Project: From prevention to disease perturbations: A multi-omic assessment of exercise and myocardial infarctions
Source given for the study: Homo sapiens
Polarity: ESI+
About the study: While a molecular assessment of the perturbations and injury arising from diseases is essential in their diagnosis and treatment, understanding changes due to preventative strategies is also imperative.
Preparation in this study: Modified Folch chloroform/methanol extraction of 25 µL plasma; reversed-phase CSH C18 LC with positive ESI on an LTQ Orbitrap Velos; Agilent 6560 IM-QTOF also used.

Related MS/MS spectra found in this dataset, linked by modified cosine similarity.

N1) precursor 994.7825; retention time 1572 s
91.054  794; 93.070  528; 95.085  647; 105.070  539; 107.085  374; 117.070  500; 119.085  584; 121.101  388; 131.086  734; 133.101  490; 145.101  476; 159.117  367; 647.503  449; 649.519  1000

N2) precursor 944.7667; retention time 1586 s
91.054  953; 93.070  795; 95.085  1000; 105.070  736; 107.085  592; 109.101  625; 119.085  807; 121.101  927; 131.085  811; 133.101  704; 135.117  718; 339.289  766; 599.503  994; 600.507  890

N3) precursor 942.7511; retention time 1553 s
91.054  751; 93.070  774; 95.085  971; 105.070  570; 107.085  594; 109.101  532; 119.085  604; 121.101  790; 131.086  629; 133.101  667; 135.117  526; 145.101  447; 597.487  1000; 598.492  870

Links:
N1 vs N3: delta m/z 52.031, +C4H4
N2 vs N3: delta m/z 2.016, +H2

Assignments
N3: Level 3: TG 58:11 | C61H96O6 | [M+NH4]+.
N1: Level 3: TG 62:13 | C65H100O6 | [M+NH4]+.
N2: Likely formula C61H98O6 ([M+NH4]+, ion C61H102NO6+). Likely class: Glycerolipids.
